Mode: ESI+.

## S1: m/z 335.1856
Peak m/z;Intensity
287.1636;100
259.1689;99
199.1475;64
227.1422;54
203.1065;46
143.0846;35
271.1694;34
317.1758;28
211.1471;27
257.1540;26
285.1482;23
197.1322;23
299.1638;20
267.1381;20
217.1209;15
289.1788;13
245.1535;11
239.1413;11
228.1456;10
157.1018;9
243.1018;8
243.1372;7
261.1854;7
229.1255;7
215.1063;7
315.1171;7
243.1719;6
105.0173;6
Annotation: Ion formula C19H27O5+; adduct and structure open. Retention time: 1.6 min.
Peak formulas, by exact mass: 105.0173 C3H5O4+ | 143.0846 C11H11+ | 157.1018 C12H13+ | 197.1322 C15H17+ | 199.1475 C15H19+ | 203.1065 C13H15O2+ | 211.1471 C16H19+ | 215.1063 C14H15O2+ | 217.1209 C14H17O2+ | 227.1422 C16H19O+ | 239.1413 C17H19O+ (loss of C2H8O4) | 243.1372 C16H19O2+ (loss of C3H8O3) | 243.1719 C17H23O+ (loss of C2H4O4) | 245.1535 C16H21O2+ (loss of C3H6O3) | 257.1540 C17H21O2+ (loss of C2H6O3) | 259.1689 C17H23O2+ (loss of C2H4O3) | 261.1854 C17H25O2+ (loss of C2H2O3) | 267.1381 C18H19O2+ (loss of CH8O3) | 271.1694 C18H23O2+ (loss of CH2O2 + H2O) | 285.1482 C18H21O3+ (loss of CH6O2) | 287.1636 C18H23O3+ (loss of CH4O2) | 289.1788 C18H25O3+ (loss of CH2O2) | 299.1638 C19H23O3+ (loss of 2 H2O) | 317.1758 C19H25O4+ (loss of H2O)

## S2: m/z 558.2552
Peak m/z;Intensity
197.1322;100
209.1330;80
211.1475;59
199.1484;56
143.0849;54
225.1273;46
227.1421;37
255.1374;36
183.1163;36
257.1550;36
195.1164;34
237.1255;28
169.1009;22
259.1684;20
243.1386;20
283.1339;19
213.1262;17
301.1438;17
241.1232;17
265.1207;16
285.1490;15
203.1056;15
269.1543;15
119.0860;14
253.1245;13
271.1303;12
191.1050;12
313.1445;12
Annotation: Likely formula C26H36O12 ([M+NH4]+, ion C26H40NO12+). Retention time: 1.4 min.
Peak formulas, by exact mass: 119.0860 C9H11+ | 143.0849 C11H11+ | 169.1009 C13H13+ | 183.1163 C14H15+ | 191.1050 C12H15O2+ | 195.1164 C15H15+ | 197.1322 C15H17+ | 199.1484 C15H19+ | 203.1056 C13H15O2+ | 209.1330 C16H17+ | 211.1475 C16H19+ | 213.1262 C15H17O+ | 225.1273 C16H17O+ | 227.1421 C16H19O+ | 237.1255 C17H17O+ | 241.1232 C16H17O2+ | 243.1386 C16H19O2+ | 255.1374 C17H19O2+ | 259.1684 C17H23O2+ | 265.1207 C18H17O2+ | 269.1543 C18H21O2+ | 271.1303 C17H19O3+ | 283.1339 C18H19O3+ | 285.1490 C18H21O3+ | 301.1438 C18H21O4+

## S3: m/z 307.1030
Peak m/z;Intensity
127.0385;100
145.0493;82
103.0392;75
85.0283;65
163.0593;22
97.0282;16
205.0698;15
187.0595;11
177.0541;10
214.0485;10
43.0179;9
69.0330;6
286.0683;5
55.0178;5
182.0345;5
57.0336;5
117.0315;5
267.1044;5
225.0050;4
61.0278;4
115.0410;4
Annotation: Ion formula C12H19O9+; adduct and structure open. Retention time: 1.4 min.
Candidates, with the chance of each: 0.30 CC(O)(CC(=O)O)CC(=O)OCC1OC(O)C(O)C(O)C1O as [M+H-H2O]+ | 0.04 OCC1=CC(O)C(O)C(OC2C(CO)OC(O)C(O)C2O)O1 as [M+H-H2O]+ | 0.04 CC(=O)OCC1OC(OC2COC(=O)C2)C(O)C(O)C1O as [M+H]+ (in silico) | 0.62 something else
Peak formulas, by exact mass: 43.0179 C2H3O+ | 55.0178 C3H3O+ | 57.0336 C3H5O+ | 61.0278 C2H5O2+ | 69.0330 C4H5O+ | 85.0283 C4H5O2+ | 97.0282 C5H5O2+ | 103.0392 C4H7O3+ | 127.0385 C6H7O3+ | 145.0493 C6H9O4+ | 163.0593 C6H11O5+ | 177.0541 C10H9O3+ | 187.0595 C8H11O5+ | 205.0698 C8H13O6+

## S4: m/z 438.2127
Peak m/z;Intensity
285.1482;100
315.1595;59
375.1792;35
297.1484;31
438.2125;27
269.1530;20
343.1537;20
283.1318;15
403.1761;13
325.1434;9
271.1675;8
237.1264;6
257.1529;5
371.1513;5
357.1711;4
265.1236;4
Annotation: Likely formula C22H28O8 ([M+NH4]+, ion C22H32NO8+). Retention time: 1.9 min.
Peak formulas, by exact mass: 237.1264 C17H17O+ | 257.1529 C17H21O2+ | 269.1530 C18H21O2+ | 271.1675 C18H23O2+ | 285.1482 C18H21O3+ | 297.1484 C19H21O3+ | 315.1595 C19H23O4+ | 325.1434 C20H21O4+ | 343.1537 C20H23O5+ (loss of C2H9NO3) | 357.1711 C21H25O5+ (loss of CH7NO3) | 375.1792 C21H27O6+ (loss of CH5NO2) | 403.1761 C22H27O7+ (loss of H2O + NH3) | 438.2125 C22H32NO8+ (precursor)

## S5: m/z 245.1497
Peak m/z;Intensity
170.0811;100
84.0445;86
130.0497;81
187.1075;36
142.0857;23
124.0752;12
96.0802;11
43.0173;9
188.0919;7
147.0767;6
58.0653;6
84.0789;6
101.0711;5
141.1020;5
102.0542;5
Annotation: Likely formula C11H20N2O4 ([M+H]+, ion C11H21N2O4+). Likely class: Carboxylic acids and derivatives. Retention time: 0.6 min.
Peak formulas, by exact mass: 43.0173 C2H3O+ | 58.0653 C3H8N+ | 84.0445 C4H6NO+ | 96.0802 C6H10N+ | 101.0711 C4H9N2O+ | 102.0542 C4H8NO2+ | 124.0752 C7H10NO+ | 130.0497 C5H8NO3+ | 141.1020 C7H13N2O+ | 142.0857 C7H12NO2+ | 147.0767 C5H11N2O3+ (loss of C6H10O) | 170.0811 C8H12NO3+ (loss of C3H9NO) | 187.1075 C8H15N2O3+ (loss of C3H6O) | 188.0919 C8H14NO4+ (loss of C3H7N)

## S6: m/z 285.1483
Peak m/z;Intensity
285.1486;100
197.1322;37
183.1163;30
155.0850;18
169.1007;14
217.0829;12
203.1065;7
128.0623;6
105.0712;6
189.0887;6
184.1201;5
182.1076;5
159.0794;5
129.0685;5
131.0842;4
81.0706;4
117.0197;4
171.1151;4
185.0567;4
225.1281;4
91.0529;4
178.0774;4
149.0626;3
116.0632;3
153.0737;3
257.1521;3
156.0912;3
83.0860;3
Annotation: Ion formula C18H21O3+; adduct and structure open. Retention time: 1.9 min.
Peak formulas, by exact mass: 81.0706 C6H9+ | 83.0860 C6H11+ | 91.0529 C7H7+ | 128.0623 C10H8+• | 129.0685 C10H9+ | 131.0842 C10H11+ | 155.0850 C12H11+ | 159.0794 C11H11O+ | 169.1007 C13H13+ | 171.1151 C13H15+ | 182.1076 C14H14+• | 183.1163 C14H15+ | 197.1322 C15H17+ (loss of C3H4O3) | 203.1065 C13H15O2+ (loss of C5H6O) | 225.1281 C16H17O+ (loss of C2H4O2) | 257.1521 C17H21O2+ (loss of CO) | 285.1486 C18H21O3+ (precursor)

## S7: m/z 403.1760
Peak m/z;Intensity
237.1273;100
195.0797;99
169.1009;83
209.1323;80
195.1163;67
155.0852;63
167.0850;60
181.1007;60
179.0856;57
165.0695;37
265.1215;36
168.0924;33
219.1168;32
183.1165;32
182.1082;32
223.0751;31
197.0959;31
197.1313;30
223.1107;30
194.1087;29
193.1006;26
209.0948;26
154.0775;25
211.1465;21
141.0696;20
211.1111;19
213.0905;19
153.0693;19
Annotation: Ion formula C22H27O7+; adduct and structure open. This ion alone may not settle the call. Retention time: 2.3 min.
Peak formulas, by exact mass: 141.0696 C11H9+ | 153.0693 C12H9+ | 154.0775 C12H10+• | 155.0852 C12H11+ | 165.0695 C13H9+ | 167.0850 C13H11+ | 168.0924 C13H12+• | 169.1009 C13H13+ | 179.0856 C14H11+ | 181.1007 C14H13+ | 182.1082 C14H14+• | 183.1165 C14H15+ | 193.1006 C15H13+ | 194.1087 C15H14+• | 195.0797 C14H11O+ | 195.1163 C15H15+ | 197.0959 C14H13O+ | 197.1313 C15H17+ | 209.0948 C15H13O+ | 209.1323 C16H17+ | 211.1111 C15H15O+ | 211.1465 C16H19+ | 213.0905 C14H13O2+ | 219.1168 C17H15+ | 223.0751 C15H11O2+ | 223.1107 C16H15O+ | 237.1273 C17H17O+ | 265.1215 C18H17O2+

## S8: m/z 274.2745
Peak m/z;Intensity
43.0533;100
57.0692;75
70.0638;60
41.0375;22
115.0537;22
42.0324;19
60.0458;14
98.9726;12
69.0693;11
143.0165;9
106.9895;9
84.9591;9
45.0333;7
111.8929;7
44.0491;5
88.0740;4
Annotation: Ion formula C16H36NO2+; adduct and structure open. Retention time: 1.6 min.
Candidates, with the chance of each: 0.36 Lauryldiethanolamine, CCCCCCCCCCCCN(CCO)CCO as [M+H]+ | 0.12 Palmitic acid, CCCCCCCCCCCCCCCC(=O)O as [M+NH4]+ | 0.52 something else
Peak formulas, by exact mass: 41.0375 C3H5+ | 43.0533 C3H7+ | 44.0491 C2H6N+ | 45.0333 C2H5O+ | 57.0692 C4H9+ | 69.0693 C5H9+ | 70.0638 C4H8N+

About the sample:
Species: Thapsia garganica
Preparation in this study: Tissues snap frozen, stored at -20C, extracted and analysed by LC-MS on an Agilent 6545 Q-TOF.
Data set: Thapsia Chemical Defense
